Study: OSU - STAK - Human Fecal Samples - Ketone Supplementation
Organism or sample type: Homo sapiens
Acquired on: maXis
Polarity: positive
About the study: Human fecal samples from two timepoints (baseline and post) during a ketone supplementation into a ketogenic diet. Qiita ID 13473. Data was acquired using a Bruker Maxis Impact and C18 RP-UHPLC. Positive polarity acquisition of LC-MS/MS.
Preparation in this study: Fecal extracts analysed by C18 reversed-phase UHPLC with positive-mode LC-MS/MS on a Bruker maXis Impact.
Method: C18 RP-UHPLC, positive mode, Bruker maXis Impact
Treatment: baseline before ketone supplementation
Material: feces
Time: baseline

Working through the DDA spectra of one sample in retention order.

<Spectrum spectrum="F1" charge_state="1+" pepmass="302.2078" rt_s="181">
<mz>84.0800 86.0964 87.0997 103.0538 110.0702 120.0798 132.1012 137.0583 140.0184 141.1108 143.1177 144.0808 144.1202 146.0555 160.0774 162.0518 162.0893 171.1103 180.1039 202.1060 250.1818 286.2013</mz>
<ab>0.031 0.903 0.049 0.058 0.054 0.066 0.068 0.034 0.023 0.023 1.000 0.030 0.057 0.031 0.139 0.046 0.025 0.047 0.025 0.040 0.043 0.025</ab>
<ion>"" "C5H12N+" "" "C8H7+" "C5H8N3+" "C8H10N+" "C6H14NO2+" "" "" "" "C7H15N2O+" "" "" "" "" "" "" "" "" "" "" ""</ion>
</Spectrum>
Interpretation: Likely formula C14H27N3O4 ([M+H]+, ion C14H28N3O4+). Estimated probability 0.95.

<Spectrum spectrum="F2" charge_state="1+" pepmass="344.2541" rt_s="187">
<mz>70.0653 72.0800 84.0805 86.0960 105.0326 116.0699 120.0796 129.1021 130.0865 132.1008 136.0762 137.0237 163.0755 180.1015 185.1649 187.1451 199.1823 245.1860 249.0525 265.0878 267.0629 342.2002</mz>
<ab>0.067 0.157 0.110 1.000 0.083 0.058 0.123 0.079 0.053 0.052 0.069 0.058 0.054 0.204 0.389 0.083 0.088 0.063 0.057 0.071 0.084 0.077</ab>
<ion>"C4H8N+" "C4H10N+" "C5H10N+" "C5H12N+" "C7H5O+" "C5H10NO2+" "C8H10N+" "C6H13N2O+" "C6H12NO2+" "C6H14NO2+" "C8H10NO+" "C7H5O3+" "C10H11O2+" "C10H14NO2+" "C10H21N2O+" "" "" "C12H25N2O3+ loss of C5H9NO" "" "" "" ""</ion>
</Spectrum>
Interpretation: Likely formula C17H33N3O4 ([M+H]+, ion C17H34N3O4+). Likely class: Polypeptides. Estimated probability 0.94.

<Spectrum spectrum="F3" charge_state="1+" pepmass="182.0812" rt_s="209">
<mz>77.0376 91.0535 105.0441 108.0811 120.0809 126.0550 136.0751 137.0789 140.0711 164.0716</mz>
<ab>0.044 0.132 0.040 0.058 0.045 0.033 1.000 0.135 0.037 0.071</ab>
<ion>"C6H5+" "C7H7+ loss of C2H5NO3" "" "C7H10N+ loss of C2H2O3" "C8H10N+ loss of CH2O3" "" "C8H10NO+ loss of CH2O2" "" "" ""</ion>
</Spectrum>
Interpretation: Likely formula C9H11NO3 ([M+H]+, ion C9H12NO3+). Estimated probability 0.90.

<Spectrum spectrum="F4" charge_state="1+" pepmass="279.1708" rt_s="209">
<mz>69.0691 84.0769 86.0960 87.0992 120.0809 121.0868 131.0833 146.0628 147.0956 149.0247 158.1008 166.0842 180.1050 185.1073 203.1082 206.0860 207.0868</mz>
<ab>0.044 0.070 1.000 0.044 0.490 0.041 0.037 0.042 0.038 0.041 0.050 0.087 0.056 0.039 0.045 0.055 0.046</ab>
<ion>"C5H9+" "" "C5H12N+" "" "C8H10N+" "" "" "" "" "" "" "" "" "" "" "" ""</ion>
</Spectrum>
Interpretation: Ion formula C15H23N2O3+; adduct and structure open. May be an in-source fragment. Estimated probability 0.94.

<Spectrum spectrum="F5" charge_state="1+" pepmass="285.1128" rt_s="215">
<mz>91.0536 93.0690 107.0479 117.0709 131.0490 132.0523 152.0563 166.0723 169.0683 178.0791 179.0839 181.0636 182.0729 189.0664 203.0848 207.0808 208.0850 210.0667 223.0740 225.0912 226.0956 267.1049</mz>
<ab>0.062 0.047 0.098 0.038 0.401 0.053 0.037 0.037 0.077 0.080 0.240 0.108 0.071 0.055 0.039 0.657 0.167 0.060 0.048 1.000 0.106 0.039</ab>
<ion>"C7H7+" "C7H9+" "" "" "C9H7O+" "" "" "" "" "" "" "C13H9O+" "" "" "" "C15H11O+ loss of C2H6O3" "" "" "C15H11O2+ loss of C2H6O2" "C15H13O2+ loss of C2H4O2" "" ""</ion>
</Spectrum>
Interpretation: Ion formula C17H17O4+; adduct and structure open. Estimated probability 0.97.

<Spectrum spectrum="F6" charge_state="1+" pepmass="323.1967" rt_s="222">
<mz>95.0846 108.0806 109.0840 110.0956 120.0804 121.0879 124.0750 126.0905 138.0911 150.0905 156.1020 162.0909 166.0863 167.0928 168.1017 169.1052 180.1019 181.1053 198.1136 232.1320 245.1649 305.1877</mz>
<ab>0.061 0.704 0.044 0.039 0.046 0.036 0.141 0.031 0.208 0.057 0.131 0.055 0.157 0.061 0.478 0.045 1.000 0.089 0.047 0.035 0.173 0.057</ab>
<ion>"C7H11+" "C7H10N+" "" "" "C8H10N+" "" "C7H10NO+" "" "C8H12NO+" "C9H12NO+" "C8H14NO2+" "C10H12NO+" "C9H12NO2+" "" "C9H14NO2+" "" "C10H14NO2+" "" "" "" "C15H21N2O+ loss of C2H6O3" ""</ion>
</Spectrum>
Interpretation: Tentative composition C17H27N2O4+. Estimated probability 0.64.

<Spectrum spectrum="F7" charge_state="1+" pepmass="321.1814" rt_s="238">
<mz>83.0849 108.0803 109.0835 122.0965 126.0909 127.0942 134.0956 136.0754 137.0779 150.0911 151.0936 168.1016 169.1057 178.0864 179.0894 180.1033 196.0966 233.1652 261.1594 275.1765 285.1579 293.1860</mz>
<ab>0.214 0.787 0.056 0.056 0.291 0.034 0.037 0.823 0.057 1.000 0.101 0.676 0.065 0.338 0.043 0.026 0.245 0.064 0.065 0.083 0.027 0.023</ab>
<ion>"C6H11+" "C7H10N+" "" "C8H12N+" "C7H12NO+" "" "" "C8H10NO+" "" "C9H12NO+" "" "C9H14NO2+" "" "C10H12NO2+" "" "" "C10H14NO3+" "C14H21N2O+ loss of C3H4O3" "C15H21N2O2+ loss of C2H4O2" "C16H23N2O2+ loss of CH2O2" "" ""</ion>
</Spectrum>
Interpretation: Ion formula C17H25N2O4+; adduct and structure open. Estimated probability 1.00.

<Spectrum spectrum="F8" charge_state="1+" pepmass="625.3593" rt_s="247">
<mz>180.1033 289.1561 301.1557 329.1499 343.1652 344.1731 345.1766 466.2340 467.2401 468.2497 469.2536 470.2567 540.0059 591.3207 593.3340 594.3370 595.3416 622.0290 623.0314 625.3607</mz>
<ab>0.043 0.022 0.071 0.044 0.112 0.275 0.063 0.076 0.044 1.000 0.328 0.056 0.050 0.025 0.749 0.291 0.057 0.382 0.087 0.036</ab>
<ion>"" "" "C17H21N2O3+" "C18H21N2O4+" "C19H23N2O4+" "C19H24N2O4+•" "" "C26H32N3O5+" "C28H35O6+" "C26H34N3O5+" "" "" "" "" "C33H45N4O6+ loss of CH4O" "" "" "" "" "C34H49N4O7+ (precursor)"</ion>
</Spectrum>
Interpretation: Likely formula C34H48N4O7 ([M+H]+, ion C34H49N4O7+). Estimated probability 0.94.

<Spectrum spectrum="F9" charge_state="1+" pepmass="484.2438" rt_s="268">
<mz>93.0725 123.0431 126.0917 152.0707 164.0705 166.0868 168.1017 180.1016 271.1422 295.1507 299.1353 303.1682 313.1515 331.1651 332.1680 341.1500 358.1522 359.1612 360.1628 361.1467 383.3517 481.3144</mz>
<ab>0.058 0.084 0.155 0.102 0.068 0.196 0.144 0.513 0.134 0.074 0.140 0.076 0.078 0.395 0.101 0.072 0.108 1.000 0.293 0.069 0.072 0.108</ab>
<ion>"" "C7H7O2+" "C7H12NO+" "C8H10NO2+" "C9H10NO2+" "C9H12NO2+" "C9H14NO2+" "C10H14NO2+" "C16H19N2O2+" "" "C14H21NO6+•" "C17H23N2O3+" "" "C18H23N2O4+" "" "C19H21N2O4+" "C19H22N2O5+•" "C19H23N2O5+" "" "" "" ""</ion>
</Spectrum>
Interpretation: Ion formula C26H34N3O6+; adduct and structure open. May be an in-source fragment. Estimated probability 0.97.

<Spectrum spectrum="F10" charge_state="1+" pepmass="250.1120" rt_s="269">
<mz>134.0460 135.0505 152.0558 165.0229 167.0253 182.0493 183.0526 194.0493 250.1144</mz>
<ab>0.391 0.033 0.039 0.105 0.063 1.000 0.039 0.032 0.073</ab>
<ion>"C5H4N5+" "" "" "C6H5N4S+ loss of C5H11N" "" "C6H8N5S+ loss of C5H8" "" "" "C11H16N5S+ (precursor)"</ion>
</Spectrum>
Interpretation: Likely formula C11H15N5S ([M+H]+, ion C11H16N5S+). Estimated probability 0.98.
Ranked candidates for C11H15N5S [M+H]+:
N-(3-methylbut-2-enyl)-2-methylsulfanyl-7H-purin-6-amine, CSc1nc(NCC=C(C)C)c2[nH]cnc2n1 34%
something else 66%

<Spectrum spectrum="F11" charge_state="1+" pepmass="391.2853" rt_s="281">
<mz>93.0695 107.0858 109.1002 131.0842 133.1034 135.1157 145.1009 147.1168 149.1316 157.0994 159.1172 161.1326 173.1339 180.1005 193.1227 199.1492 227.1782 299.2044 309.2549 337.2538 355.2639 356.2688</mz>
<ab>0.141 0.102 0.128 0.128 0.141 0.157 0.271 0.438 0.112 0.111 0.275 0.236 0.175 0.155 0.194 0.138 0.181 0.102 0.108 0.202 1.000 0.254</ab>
<ion>"C7H9+" "C8H11+" "C8H13+" "" "" "C10H15+" "C11H13+" "C11H15+" "C11H17+" "" "C12H15+" "C12H17+" "" "" "C12H17O2+" "" "C17H23+" "" "" "C24H33O+ loss of 3 H2O" "C24H35O2+ loss of 2 H2O" ""</ion>
</Spectrum>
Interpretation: Ion formula C24H39O4+; adduct and structure open. Likely class: Steroids and steroid derivatives. Estimated probability 1.00.

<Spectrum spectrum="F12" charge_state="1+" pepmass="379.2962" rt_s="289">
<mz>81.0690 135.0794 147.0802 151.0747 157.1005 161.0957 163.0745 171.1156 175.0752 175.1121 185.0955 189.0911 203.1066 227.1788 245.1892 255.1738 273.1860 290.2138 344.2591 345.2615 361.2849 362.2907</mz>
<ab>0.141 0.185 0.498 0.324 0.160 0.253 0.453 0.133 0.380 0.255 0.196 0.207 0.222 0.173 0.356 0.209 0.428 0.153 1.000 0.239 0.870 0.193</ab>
<ion>"C6H9+" "C9H11O+" "C10H11O+" "C9H11O2+" "C12H13+" "C11H13O+" "C10H11O2+" "C13H15+" "C11H11O2+" "C12H15O+" "C13H13O+" "C12H13O2+" "C13H15O2+" "" "C17H25O+" "" "" "" "C22H34NO2+ loss of H2O + NH3" "" "C22H37N2O2+ loss of H2O" ""</ion>
</Spectrum>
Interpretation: Tentative composition C22H39N2O3+. Estimated probability 0.54.

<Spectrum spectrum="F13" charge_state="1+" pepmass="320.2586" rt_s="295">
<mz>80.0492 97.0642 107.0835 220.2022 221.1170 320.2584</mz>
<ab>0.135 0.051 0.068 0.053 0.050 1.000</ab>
<ion>"C5H6N+" "C6H9O+" "" "" "" "C20H34NO2+ (precursor)"</ion>
</Spectrum>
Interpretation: Ion formula C20H34NO2+; adduct and structure open. Estimated probability 0.97.

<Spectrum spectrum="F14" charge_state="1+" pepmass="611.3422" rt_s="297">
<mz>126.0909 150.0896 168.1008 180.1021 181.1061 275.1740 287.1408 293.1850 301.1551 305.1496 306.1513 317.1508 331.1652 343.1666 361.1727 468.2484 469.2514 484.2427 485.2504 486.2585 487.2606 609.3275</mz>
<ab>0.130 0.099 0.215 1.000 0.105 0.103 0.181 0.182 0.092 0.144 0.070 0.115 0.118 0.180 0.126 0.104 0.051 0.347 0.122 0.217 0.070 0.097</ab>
<ion>"C7H12NO+" "" "C9H14NO2+" "C10H14NO2+" "" "C16H23N2O2+" "C19H17N3+•" "C16H25N2O3+" "C17H21N2O3+" "C16H21N2O4+" "" "C17H21N2O4+" "C18H23N2O4+" "" "C14H25N4O7+" "C26H34N3O5+" "" "C26H34N3O6+" "C28H37O7+" "C26H36N3O6+" "" ""</ion>
</Spectrum>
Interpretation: Likely formula C33H46N4O7 ([M+H]+, ion C33H47N4O7+). Likely class: Tetrapyrroles and derivatives. Estimated probability 0.91.

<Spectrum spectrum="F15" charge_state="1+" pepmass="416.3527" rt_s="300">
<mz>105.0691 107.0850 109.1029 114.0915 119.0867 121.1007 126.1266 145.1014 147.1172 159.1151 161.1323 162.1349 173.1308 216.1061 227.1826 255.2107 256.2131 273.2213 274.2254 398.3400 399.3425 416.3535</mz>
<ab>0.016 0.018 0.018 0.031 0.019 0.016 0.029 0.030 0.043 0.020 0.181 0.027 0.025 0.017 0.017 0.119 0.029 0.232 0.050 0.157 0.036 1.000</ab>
<ion>"" "C8H11+" "" "C6H12NO+" "" "" "C8H16N+" "C11H13+" "C11H15+" "" "C12H17+" "" "" "" "" "C19H27+" "" "C19H29O+" "" "C27H44NO+ loss of H2O" "" "C27H46NO2+ (precursor)"</ion>
</Spectrum>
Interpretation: C27H45NO2, [M+H]+: Tomatidine or an isomer (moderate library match). CC1CCC2(NC1)OC1CC3C4CCC5CC(O)CCC5(C)C4CCC3(C)C1C2C

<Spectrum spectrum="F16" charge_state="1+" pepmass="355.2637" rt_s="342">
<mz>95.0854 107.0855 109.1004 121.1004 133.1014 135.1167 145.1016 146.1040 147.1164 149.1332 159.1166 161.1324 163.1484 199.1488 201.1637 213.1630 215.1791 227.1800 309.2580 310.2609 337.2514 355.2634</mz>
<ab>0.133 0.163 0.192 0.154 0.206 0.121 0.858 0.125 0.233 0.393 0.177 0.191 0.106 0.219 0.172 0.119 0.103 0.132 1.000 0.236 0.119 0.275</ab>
<ion>"C7H11+" "C8H11+" "C8H13+" "C9H13+" "C10H13+" "C10H15+" "C11H13+" "" "C11H15+" "" "C12H15+" "C12H17+" "C12H19+" "C15H19+" "C15H21+" "C16H21+" "C16H23+" "C17H23+" "C23H33+ loss of CH2O2" "" "C24H33O+ loss of H2O" "C24H35O2+ (precursor)"</ion>
</Spectrum>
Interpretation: Ion formula C24H35O2+; adduct and structure open. Likely class: Steroids and steroid derivatives. May be an in-source fragment. Estimated probability 1.00.

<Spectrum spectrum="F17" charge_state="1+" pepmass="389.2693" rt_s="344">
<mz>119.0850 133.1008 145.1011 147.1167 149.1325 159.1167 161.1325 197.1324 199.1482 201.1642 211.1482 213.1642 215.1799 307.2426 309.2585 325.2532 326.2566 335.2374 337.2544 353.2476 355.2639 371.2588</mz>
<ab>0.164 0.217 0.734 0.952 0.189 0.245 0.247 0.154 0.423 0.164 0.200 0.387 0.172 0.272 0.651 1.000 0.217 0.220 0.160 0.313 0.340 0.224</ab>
<ion>"C9H11+" "C10H13+" "C11H13+" "C11H15+" "C11H17+" "C12H15+" "C12H17+" "C15H17+" "C15H19+" "C15H21+" "C16H19+" "C16H21+" "C16H23+" "C23H31+ loss of CH6O4" "C23H33+ loss of CH4O4" "C23H33O+ loss of CH2O2 + H2O" "" "C24H31O+ loss of 3 H2O" "" "C24H33O2+ loss of 2 H2O" "" "C24H35O3+ loss of H2O"</ion>
</Spectrum>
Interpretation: Ion formula C24H37O4+; adduct and structure open. Estimated probability 1.00.

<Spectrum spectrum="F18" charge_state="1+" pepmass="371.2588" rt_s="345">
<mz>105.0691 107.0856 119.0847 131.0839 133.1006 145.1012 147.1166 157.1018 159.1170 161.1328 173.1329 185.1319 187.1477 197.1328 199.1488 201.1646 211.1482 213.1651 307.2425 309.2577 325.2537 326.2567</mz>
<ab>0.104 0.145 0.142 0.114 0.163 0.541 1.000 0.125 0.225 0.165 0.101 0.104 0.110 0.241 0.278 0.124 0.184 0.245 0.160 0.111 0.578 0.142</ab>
<ion>"C8H9+" "C8H11+" "C9H11+" "" "C10H13+" "C11H13+" "C11H15+" "C12H13+" "C12H15+" "C12H17+" "C13H17+" "C14H17+" "C14H19+" "C15H17+" "C15H19+" "C15H21+" "C16H19+" "" "C23H31+ loss of CH2O2 + H2O" "C23H33+ loss of CH2O3" "C23H33O+ loss of CH2O2" ""</ion>
</Spectrum>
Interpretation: Ion formula C24H35O3+; adduct and structure open. Estimated probability 1.00.

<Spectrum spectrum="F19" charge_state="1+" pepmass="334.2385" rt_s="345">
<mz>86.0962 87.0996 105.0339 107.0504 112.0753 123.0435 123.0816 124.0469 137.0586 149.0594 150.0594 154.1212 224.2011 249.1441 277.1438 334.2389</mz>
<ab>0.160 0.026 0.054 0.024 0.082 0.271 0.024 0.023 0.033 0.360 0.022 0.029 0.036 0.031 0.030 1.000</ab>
<ion>"C5H12N+" "" "C7H5O+" "" "C6H10NO+" "C7H7O2+" "" "" "C8H9O2+" "C9H9O2+" "" "" "C14H26NO+" "" "" "C20H32NO3+ (precursor)"</ion>
</Spectrum>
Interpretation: Likely formula C20H31NO3 ([M+H]+, ion C20H32NO3+). Estimated probability 0.96.
Ranked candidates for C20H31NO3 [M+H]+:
O=C(CCCCCCCCc1ccc(O)c(O)c1)N1CCCCC1 (in silico) 22%
something else 78%

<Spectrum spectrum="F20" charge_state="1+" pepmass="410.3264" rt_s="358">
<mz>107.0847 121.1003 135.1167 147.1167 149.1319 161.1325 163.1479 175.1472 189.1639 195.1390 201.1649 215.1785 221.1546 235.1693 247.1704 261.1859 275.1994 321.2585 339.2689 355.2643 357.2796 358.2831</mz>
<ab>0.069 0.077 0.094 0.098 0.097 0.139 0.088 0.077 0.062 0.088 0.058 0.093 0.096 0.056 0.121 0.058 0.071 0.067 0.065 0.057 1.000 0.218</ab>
<ion>"C8H11+" "C9H13+" "C10H15+" "C11H15+" "C11H17+" "C12H17+" "C12H19+" "C13H19+" "C14H21+" "" "" "C16H23+" "" "C15H23O2+" "" "" "" "C24H33+ loss of H11NO4" "C24H35O+ loss of H9NO3" "" "C24H37O2+ loss of 2 H2O + NH3" ""</ion>
</Spectrum>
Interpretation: Likely formula C24H40O4 ([M+NH4]+, ion C24H44NO4+). Estimated probability 0.94.

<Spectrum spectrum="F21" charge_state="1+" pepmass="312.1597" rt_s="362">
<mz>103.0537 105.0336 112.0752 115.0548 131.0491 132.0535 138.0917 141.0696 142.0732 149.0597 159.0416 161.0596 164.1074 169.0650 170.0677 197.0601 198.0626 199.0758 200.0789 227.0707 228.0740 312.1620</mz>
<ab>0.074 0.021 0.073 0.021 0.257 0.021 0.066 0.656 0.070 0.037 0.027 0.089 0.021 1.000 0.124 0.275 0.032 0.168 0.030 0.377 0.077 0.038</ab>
<ion>"C8H7+" "" "C6H10NO+" "" "C9H7O+" "" "C8H12NO+" "C11H9+" "" "" "" "C10H9O2+" "" "C12H9O+" "" "C13H9O2+" "" "C13H11O2+" "" "C14H11O3+ loss of C5H11N" "" "C19H22NO3+ (precursor)"</ion>
</Spectrum>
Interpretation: Ion formula C19H22NO3+; adduct and structure open. Estimated probability 1.00.

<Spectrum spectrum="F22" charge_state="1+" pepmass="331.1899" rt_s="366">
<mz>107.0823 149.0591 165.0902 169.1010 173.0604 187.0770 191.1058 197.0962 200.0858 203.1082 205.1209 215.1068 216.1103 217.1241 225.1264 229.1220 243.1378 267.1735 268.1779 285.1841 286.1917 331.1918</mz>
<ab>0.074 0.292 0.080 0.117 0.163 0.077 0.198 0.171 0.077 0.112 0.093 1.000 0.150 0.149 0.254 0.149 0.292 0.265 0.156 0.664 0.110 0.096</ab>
<ion>"" "C9H9O2+" "C10H13O2+" "C13H13+" "" "" "C12H15O2+" "C14H13O+" "" "" "C13H17O2+" "C14H15O2+" "" "" "C16H17O+" "C15H17O2+" "C16H19O2+ loss of C4H8O2" "C19H23O+ loss of CH2O2 + H2O" "" "C19H25O2+ loss of CH2O2" "" "C20H27O4+ (precursor)"</ion>
</Spectrum>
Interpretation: C20H26O4, [M+H]+: carnosol or an isomer (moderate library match). CC(C)c1cc2c(c(O)c1O)C13CCCC(C)(C)C1CC2OC3=O

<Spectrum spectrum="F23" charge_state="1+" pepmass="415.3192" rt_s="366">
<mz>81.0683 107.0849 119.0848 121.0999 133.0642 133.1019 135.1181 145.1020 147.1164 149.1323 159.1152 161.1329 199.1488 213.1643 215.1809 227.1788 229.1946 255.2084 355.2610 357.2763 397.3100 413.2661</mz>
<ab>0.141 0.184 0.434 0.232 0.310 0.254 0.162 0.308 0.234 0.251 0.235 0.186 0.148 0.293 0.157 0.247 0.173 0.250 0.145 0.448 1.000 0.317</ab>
<ion>"" "C8H11+" "C9H11+" "" "C9H9O+" "C10H13+" "" "" "C11H15+" "C11H17+" "" "C12H17+" "C15H19+" "C16H21+" "" "C17H23+" "C17H25+" "" "C24H35O2+ loss of C3H8O" "C24H37O2+ loss of C3H6O" "C27H41O2+ loss of H2O" ""</ion>
</Spectrum>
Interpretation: Ion formula C27H43O3+; adduct and structure open. Likely class: Steroids and steroid derivatives. Estimated probability 1.00.

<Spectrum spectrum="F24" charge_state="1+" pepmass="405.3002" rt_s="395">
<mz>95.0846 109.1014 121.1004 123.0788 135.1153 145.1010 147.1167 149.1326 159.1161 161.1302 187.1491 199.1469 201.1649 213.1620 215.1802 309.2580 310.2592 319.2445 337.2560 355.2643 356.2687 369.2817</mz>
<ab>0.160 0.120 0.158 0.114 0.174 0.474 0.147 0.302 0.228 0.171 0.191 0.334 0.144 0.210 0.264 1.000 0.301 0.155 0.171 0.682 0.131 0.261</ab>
<ion>"C7H11+" "C8H13+" "C9H13+" "" "" "C11H13+" "C11H15+" "C11H17+" "C12H15+" "" "" "C15H19+" "" "" "C16H23+" "C23H33+ loss of C2H8O4" "" "" "" "C24H35O2+ loss of CH6O2" "" ""</ion>
</Spectrum>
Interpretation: Level 2: methyl (3alpha)-3-hydroxy-12-oxocholan-24-oate | C25H40O4 | [M+H]+ | COC(=O)CCC(C)C1CCC2C3CCC4CC(O)CCC4(C)C3CC(=O)C12C

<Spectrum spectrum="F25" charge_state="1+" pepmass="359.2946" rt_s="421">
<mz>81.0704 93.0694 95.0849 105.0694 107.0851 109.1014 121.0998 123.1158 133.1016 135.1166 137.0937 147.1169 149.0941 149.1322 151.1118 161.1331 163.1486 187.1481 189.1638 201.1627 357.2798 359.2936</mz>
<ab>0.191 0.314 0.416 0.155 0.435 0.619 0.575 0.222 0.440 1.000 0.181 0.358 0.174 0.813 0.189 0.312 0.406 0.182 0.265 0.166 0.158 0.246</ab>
<ion>"C6H9+" "C7H9+" "C7H11+" "C8H9+" "C8H11+" "C8H13+" "" "C9H15+" "C10H13+" "C10H15+" "" "C11H15+" "" "C11H17+" "C10H15O+" "C12H17+" "C12H19+" "C14H19+" "C14H21+" "C15H21+" "" "C24H39O2+ (precursor)"</ion>
</Spectrum>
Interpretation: [M+H-H2O]+, C24H40O3, CC(CCC(=O)O)C1CCC2C3CCC4CC(O)CCC4(C)C3CCC12C, Lithocholic acid [level 2]

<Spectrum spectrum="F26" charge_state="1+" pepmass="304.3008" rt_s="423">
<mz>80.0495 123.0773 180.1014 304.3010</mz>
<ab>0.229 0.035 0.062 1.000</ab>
<ion>"C5H6N+" "" "" "C21H38N+ (precursor)"</ion>
</Spectrum>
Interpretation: Ion formula C21H38N+; adduct and structure open. Likely class: Pyridines and derivatives. Estimated probability 1.00.

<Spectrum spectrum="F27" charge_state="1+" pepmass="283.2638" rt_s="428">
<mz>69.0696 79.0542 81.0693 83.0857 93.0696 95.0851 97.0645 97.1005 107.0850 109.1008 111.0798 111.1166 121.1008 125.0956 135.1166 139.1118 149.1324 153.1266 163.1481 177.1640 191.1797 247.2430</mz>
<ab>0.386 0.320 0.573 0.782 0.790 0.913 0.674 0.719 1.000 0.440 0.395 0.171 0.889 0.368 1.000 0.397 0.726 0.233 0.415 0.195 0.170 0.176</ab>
<ion>"C5H9+" "C6H7+" "C6H9+" "C6H11+" "C7H9+" "C7H11+" "C6H9O+" "C7H13+" "C8H11+" "C8H13+" "C7H11O+" "C8H15+" "C9H13+" "C8H13O+" "C10H15+" "C9H15O+" "C11H17+" "C10H17O+" "" "" "" ""</ion>
</Spectrum>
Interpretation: Ion formula C18H35O2+; adduct and structure open. Likely class: Fatty Acyls. Estimated probability 1.00.

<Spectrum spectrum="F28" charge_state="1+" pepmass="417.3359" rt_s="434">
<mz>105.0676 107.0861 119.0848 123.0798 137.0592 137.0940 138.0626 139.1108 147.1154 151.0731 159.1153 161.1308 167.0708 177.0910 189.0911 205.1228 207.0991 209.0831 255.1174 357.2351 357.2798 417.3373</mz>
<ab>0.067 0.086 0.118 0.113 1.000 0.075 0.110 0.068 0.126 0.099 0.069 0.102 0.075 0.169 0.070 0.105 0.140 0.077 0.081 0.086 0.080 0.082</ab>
<ion>"" "C8H11+" "C9H11+" "C8H11O+" "C8H9O2+" "" "" "C9H15O+" "" "" "" "" "C9H11O3+" "C11H13O2+" "C12H13O2+" "C13H17O2+" "" "" "" "" "C24H37O2+ loss of C3H8O" "C27H45O3+ (precursor)"</ion>
</Spectrum>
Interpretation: Ion formula C27H45O3+; adduct and structure open. Estimated probability 0.94.
